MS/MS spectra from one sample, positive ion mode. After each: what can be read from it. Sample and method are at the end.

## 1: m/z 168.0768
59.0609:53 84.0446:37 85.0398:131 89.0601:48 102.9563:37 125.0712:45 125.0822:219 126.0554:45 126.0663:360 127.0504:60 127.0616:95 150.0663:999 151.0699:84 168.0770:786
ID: Likely formula C7H9N3O2 ([M+H]+, ion C7H10N3O2+). Eluted at 395 s.
Ranked candidates for C7H9N3O2 [M+H]+: N-(6-methoxypyrimidin-4-yl)acetamide, COc1cc(NC(C)=O)ncn1 0.06; CC(=O)c1c(N)nc(C)[nH]c1=O (in silico) 0.04; N-(2-methyl-6-oxo-1H-pyrimidin-4-yl)acetamide, CC(=O)Nc1cc(=O)[nH]c(C)n1 (in silico) 0.03; not listed 0.87
Peak formulas, by exact mass: 168.0770 = C7H10N3O2+ (precursor); 150.0663 = C7H8N3O+ (loss of H2O); 127.0504 = C5H7N2O2+ (loss of C2H3N); 126.0663 = C5H8N3O+ (loss of C2H2O); 126.0554 = C6H8NO2+ (loss of CH2N2); 125.0712 = C6H9N2O+ (loss of HNCO); 85.0398 = C3H5N2O+ (loss of C4H5NO); 59.0609 = C2H7N2+

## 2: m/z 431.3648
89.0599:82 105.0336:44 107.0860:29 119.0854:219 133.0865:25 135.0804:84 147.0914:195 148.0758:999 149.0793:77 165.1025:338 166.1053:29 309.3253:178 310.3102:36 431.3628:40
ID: Likely formula C27H46N2O2 ([M+H]+, ion C27H47N2O2+). Class: Benzene and substituted derivatives. Eluted at 354 s.
Ranked candidates for C27H46N2O2 [M+H]+: CCCCCCCCCCCCCCCCCC(=O)NCCNC(=O)c1ccccc1 (in silico) 0.22; not listed 0.78
Peak formulas, by exact mass: 431.3628 = C27H47N2O2+ (precursor); 309.3253 = C20H41N2+; 165.1025 = C9H13N2O+; 148.0758 = C9H10NO+; 147.0914 = C9H11N2+; 135.0804 = C9H11O+; 119.0854 = C9H11+; 105.0336 = C7H5O+

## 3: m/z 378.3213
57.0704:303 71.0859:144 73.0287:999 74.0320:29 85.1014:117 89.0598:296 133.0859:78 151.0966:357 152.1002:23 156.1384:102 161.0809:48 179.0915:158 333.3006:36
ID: Ion formula C20H44NO5+; adduct and structure open. Eluted at 343 s.
Peak formulas, by exact mass: 179.0915 = C7H15O5+; 161.0809 = C7H13O4+; 156.1384 = C9H18NO+; 151.0966 = C6H15O4+; 85.1014 = C6H13+; 73.0287 = C3H5O2+; 71.0859 = C5H11+; 57.0704 = C4H9+

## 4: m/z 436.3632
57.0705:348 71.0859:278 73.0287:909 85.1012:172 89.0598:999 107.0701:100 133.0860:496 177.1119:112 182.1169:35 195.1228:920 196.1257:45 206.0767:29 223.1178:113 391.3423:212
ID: Likely formula C23H46O6 ([M+NH4]+, ion C23H50NO6+). Eluted at 348 s.
Ranked candidates for C23H46O6 [M+NH4]+: CCCCCCCCCCCCCCOCCOCCOCCOCCOC=O (in silico) 0.21; not listed 0.79
Peak formulas, by exact mass: 391.3423 = C22H47O5+ (loss of CH3NO); 223.1178 = C9H19O6+; 195.1228 = C8H19O5+; 107.0701 = C4H11O3+; 85.1012 = C6H13+; 73.0287 = C3H5O2+; 71.0859 = C5H11+; 57.0705 = C4H9+

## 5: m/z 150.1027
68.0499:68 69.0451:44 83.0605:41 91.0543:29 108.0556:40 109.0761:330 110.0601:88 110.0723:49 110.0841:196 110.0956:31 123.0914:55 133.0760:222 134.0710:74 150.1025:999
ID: Ion formula C8H12N3+; adduct and structure open. Eluted at 445 s.
Peak formulas, by exact mass: 150.1025 = C8H12N3+ (precursor); 134.0710 = C7H8N3+ (loss of CH4); 133.0760 = C8H9N2+ (loss of NH3); 123.0914 = C7H11N2+ (loss of HCN); 110.0956 = C7H12N+ (loss of CN2); 110.0723 = C5H8N3+ (loss of C3H4); 109.0761 = C6H9N2+ (loss of C2H3N); 108.0556 = C5H6N3+ (loss of C3H6); 91.0543 = C7H7+ (loss of CH5N3); 83.0605 = C4H7N2+ (loss of C4H5N); 69.0451 = C3H5N2+ (loss of C5H7N); 68.0499 = C4H6N+ (loss of C4H6N2)

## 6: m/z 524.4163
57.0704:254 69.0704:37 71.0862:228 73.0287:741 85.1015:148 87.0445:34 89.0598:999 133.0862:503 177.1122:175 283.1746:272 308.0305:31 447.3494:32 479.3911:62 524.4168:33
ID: Likely formula C27H54O8 ([M+NH4]+, ion C27H58NO8+). Eluted at 347 s.
Ranked candidates for C27H54O8 [M+NH4]+: CCCCCCCCCCCCCCOCCOCCOCCOCCOCCOCCOC=O (in silico) 0.14; not listed 0.86
Peak formulas, by exact mass: 524.4168 = C27H58NO8+ (precursor); 283.1746 = C12H27O7+; 85.1015 = C6H13+; 73.0287 = C3H5O2+; 71.0862 = C5H11+; 57.0704 = C4H9+

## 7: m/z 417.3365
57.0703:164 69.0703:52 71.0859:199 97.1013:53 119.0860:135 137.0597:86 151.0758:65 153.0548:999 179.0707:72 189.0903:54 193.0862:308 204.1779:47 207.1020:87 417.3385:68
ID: Ion formula C27H45O3+; adduct and structure open. Eluted at 383 s.
Peak formulas, by exact mass: 417.3385 = C27H45O3+ (precursor); 207.1020 = C12H15O3+; 193.0862 = C11H13O3+; 189.0903 = C12H13O2+; 179.0707 = C10H11O3+; 153.0548 = C8H9O3+; 151.0758 = C9H11O2+; 137.0597 = C8H9O2+; 119.0860 = C9H11+; 97.1013 = C7H13+; 71.0859 = C5H11+; 69.0703 = C5H9+; 57.0703 = C4H9+

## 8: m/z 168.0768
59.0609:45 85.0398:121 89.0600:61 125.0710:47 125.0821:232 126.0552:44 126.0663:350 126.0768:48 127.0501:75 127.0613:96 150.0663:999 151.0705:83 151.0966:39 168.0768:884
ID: Likely formula C7H9N3O2 ([M+H]+, ion C7H10N3O2+). Eluted at 364 s.
Ranked candidates for C7H9N3O2 [M+H]+: N-(6-methoxypyrimidin-4-yl)acetamide, COc1cc(NC(C)=O)ncn1 0.06; CC(=O)c1c(N)nc(C)[nH]c1=O (in silico) 0.04; N-(2-methyl-6-oxo-1H-pyrimidin-4-yl)acetamide, CC(=O)Nc1cc(=O)[nH]c(C)n1 (in silico) 0.03; not listed 0.87
Peak formulas, by exact mass: 168.0768 = C7H10N3O2+ (precursor); 150.0663 = C7H8N3O+ (loss of H2O); 127.0501 = C5H7N2O2+ (loss of C2H3N); 126.0663 = C5H8N3O+ (loss of C2H2O); 126.0552 = C6H8NO2+ (loss of CH2N2); 125.0710 = C6H9N2O+ (loss of HNCO); 85.0398 = C3H5N2O+ (loss of C4H5NO); 59.0609 = C2H7N2+

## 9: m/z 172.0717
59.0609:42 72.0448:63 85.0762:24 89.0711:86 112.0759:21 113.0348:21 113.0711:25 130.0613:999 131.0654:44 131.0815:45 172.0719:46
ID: Ion formula C6H10N3O3+; adduct and structure open. Eluted at 426 s.
Peak formulas, by exact mass: 172.0719 = C6H10N3O3+ (precursor); 130.0613 = C4H8N3O2+ (loss of C2H2O); 89.0711 = C3H9N2O+ (loss of C3HNO2); 72.0448 = C3H6NO+; 59.0609 = C2H7N2+

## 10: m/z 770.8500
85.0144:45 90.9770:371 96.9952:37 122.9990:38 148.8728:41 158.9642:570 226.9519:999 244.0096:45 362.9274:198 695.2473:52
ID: No confident match or formula. Eluted at 456 s.

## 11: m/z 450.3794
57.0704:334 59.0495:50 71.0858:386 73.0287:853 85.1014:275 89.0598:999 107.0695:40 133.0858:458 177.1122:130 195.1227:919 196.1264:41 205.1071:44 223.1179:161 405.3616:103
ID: Likely formula C24H48O6 ([M+NH4]+, ion C24H52NO6+). Eluted at 352 s.
Ranked candidates for C24H48O6 [M+NH4]+: CCCCCCCCCCCCCCCOCCOCCOCCOCCOC=O (in silico) 0.20; not listed 0.80
Peak formulas, by exact mass: 223.1179 = C9H19O6+; 205.1071 = C9H17O5+; 195.1227 = C8H19O5+; 85.1014 = C6H13+; 73.0287 = C3H5O2+; 71.0858 = C5H11+; 59.0495 = C3H7O+; 57.0704 = C4H9+

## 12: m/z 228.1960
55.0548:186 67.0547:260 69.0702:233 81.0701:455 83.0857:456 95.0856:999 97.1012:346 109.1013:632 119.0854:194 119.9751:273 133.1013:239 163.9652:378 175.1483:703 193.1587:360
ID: Ion formula C13H26NO2+; adduct and structure open. Eluted at 344 s.
Peak formulas, by exact mass: 193.1587 = C13H21O+ (loss of H2O + NH3); 175.1483 = C13H19+ (loss of 2 H2O + NH3); 133.1013 = C10H13+ (loss of C3H13NO2); 119.0854 = C9H11+; 109.1013 = C8H13+; 97.1012 = C7H13+; 95.0856 = C7H11+; 83.0857 = C6H11+; 81.0701 = C6H9+; 69.0702 = C5H9+; 67.0547 = C5H7+; 55.0548 = C4H7+

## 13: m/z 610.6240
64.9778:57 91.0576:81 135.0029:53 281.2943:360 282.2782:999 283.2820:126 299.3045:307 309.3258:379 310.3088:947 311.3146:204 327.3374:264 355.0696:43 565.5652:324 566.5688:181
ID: Unknown. Eluted at 452 s.

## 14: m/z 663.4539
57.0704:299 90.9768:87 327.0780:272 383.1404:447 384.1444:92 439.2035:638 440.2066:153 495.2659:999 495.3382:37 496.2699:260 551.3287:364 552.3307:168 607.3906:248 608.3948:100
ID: Putatively Tris(2,4-di-tert-butylphenyl)phosphate (C42H63O4P, [M+H]+): CC(C)(C)c1cc(C(C)(C)C)ccc1OP(=O)(Oc1ccc(C(C)(C)C)cc1C(C)(C)C)Oc1ccc(C(C)(C)C)cc1C(C)(C)C A positional isomer or stereoisomer could give the same spectrum. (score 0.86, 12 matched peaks). Eluted at 442 s.
Peak formulas, by exact mass: 607.3906 = C38H56O4P+ (loss of C4H8); 551.3287 = C34H48O4P+; 495.2659 = C30H40O4P+; 439.2035 = C26H32O4P+; 383.1404 = C22H24O4P+; 327.0780 = C18H16O4P+

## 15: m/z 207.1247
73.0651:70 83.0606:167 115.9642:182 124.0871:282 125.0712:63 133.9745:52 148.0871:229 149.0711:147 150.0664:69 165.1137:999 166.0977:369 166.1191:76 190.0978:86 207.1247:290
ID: Ion formula C10H15N4O+; adduct and structure open. Eluted at 411 s.
Peak formulas, by exact mass: 207.1247 = C10H15N4O+ (precursor); 190.0978 = C10H12N3O+ (loss of NH3); 166.0977 = C8H12N3O+ (loss of C2H3N); 165.1137 = C8H13N4+ (loss of C2H2O); 150.0664 = C7H8N3O+ (loss of C3H7N); 149.0711 = C8H9N2O+ (loss of C2H6N2); 148.0871 = C8H10N3+ (loss of C2H5NO); 125.0712 = C6H9N2O+ (loss of C4H6N2); 124.0871 = C6H10N3+ (loss of C4H5NO); 83.0606 = C4H7N2+; 73.0651 = C4H9O+

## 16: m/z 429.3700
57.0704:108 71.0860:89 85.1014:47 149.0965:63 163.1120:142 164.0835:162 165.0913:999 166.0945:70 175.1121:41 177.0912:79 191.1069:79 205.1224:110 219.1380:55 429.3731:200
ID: Ion formula C29H49O2+; adduct and structure open. Class: Prenol lipids. Eluted at 407 s.
Ranked candidates: Cc1c(C)c2c(c(C)c1O)C=CC(C)(CCCC(C)CCCC(C)CCCC(C)C)O2 as [M+H]+ 0.12; Tocopherylquinone, CC1=C(C)C(=O)C(CCC(C)(O)CCCC(C)CCCC(C)CCCC(C)C)=C(C)C1=O as [M+H-H2O]+ 0.09; Cc1c(C)c2c(c(C)c1O)CCC(C)(CCCC(C)CCCC(C)CCCC(C)(C)O)O2 as [M+H-H2O]+ 0.04; 13-hydroxy-alpha-tocopherol, Cc1c(C)c2c(c(C)c1O)CCC(C)(CCCC(C)CCCC(C)CCCC(C)CO)O2 as [M+H-H2O]+ 0.03; not listed 0.72
Peak formulas, by exact mass: 429.3731 = C29H49O2+ (precursor); 219.1380 = C14H19O2+; 205.1224 = C13H17O2+; 191.1069 = C12H15O2+; 177.0912 = C11H13O2+; 175.1121 = C12H15O+; 165.0913 = C10H13O2+; 164.0835 = C10H12O2+•; 163.1120 = C11H15O+; 149.0965 = C10H13O+; 85.1014 = C6H13+; 71.0860 = C5H11+; 57.0704 = C4H9+

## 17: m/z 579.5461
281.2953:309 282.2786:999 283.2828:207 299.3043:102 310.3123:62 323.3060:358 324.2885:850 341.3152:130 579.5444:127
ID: Likely formula C36H70N2O3 ([M+H]+, ion C36H71N2O3+). Class: Fatty Acyls. Eluted at 392 s.
Ranked candidates for C36H70N2O3 [M+H]+: CCCCCCCCCCCCCCCC(=O)NCCN(C(C)=O)C(=O)CCCCCCCCCCCCCCC (in silico) 0.22; not listed 0.78
Peak formulas, by exact mass: 579.5444 = C36H71N2O3+ (precursor); 341.3152 = C20H41N2O2+; 324.2885 = C20H38NO2+; 323.3060 = C20H39N2O+; 310.3123 = C20H40NO+; 299.3043 = C18H39N2O+; 282.2786 = C18H36NO+; 281.2953 = C18H37N2+

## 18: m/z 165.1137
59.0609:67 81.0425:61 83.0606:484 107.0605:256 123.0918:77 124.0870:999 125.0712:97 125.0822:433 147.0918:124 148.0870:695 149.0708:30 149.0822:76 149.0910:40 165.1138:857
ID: Ion formula C8H13N4+; adduct and structure open. Eluted at 462 s.
Peak formulas, by exact mass: 165.1138 = C8H13N4+ (precursor); 149.0822 = C7H9N4+ (loss of CH4); 148.0870 = C8H10N3+ (loss of NH3); 125.0822 = C5H9N4+ (loss of C3H4); 124.0870 = C6H10N3+ (loss of C2H3N); 123.0918 = C7H11N2+ (loss of CH2N2); 107.0605 = C6H7N2+ (loss of C2H6N2); 83.0606 = C4H7N2+ (loss of C4H6N2); 59.0609 = C2H7N2+

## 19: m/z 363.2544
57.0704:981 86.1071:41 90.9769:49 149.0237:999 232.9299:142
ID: Likely formula C22H34O4 ([M+H]+, ion C22H35O4+). Class: Benzene and substituted derivatives. Eluted at 506 s.
Ranked candidates for C22H34O4 [M+H]+: Diisoheptyl phthalate, CC(C)CCCCOC(=O)c1ccccc1C(=O)OCCCCC(C)C 0.30; Diheptyl phthalate, CCCCCCCOC(=O)c1ccccc1C(=O)OCCCCCCC 0.23; not listed 0.47
Peak formulas, by exact mass: 149.0237 = C8H5O3+; 57.0704 = C4H9+

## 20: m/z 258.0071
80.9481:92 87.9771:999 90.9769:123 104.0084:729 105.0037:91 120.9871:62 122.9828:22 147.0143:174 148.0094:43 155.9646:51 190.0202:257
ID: No confident match or formula. Eluted at 451 s.

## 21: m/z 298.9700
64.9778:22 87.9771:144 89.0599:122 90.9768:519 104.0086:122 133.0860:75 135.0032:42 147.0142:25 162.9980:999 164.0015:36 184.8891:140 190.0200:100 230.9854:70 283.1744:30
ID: No confident match or formula. Eluted at 412 s.

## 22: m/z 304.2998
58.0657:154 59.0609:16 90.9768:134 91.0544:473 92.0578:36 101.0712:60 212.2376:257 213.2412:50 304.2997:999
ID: [M]+ of C21H38N: Benzododecinium, CCCCCCCCCCCC[N+](C)(C)Cc1ccccc1, or an isomer much like it. Eluted at 462 s.
Ranked candidates for C21H38N [M]+: Benzododecinium, CCCCCCCCCCCC[N+](C)(C)Cc1ccccc1 0.47; not listed 0.53
Peak formulas, by exact mass: 304.2997 = C21H38N+ (precursor); 212.2376 = C14H30N+ (loss of C7H8); 91.0544 = C7H7+; 58.0657 = C3H8N+

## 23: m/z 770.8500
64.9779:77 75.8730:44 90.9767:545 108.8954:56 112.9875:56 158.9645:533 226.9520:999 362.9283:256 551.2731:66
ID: Unassigned. Eluted at 445 s.

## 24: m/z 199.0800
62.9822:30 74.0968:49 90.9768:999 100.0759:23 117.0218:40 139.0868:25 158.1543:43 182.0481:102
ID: No annotation. Eluted at 456 s.

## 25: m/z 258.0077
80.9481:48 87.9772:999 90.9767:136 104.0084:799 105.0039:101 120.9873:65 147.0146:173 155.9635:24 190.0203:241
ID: No annotation. Eluted at 420 s.

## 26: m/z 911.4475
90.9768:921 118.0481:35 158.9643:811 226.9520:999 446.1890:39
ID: Unknown. Eluted at 427 s.

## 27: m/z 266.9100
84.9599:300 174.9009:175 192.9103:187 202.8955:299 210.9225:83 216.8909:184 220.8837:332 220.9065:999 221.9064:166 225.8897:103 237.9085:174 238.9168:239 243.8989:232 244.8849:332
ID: No annotation. Eluted at 474 s.

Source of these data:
MS platform: Q Exactive
Material: food
Run type: medium control
Treatment: prebiotic diet (GOS and PDX)
Data set: ONR RatStudy
Accession: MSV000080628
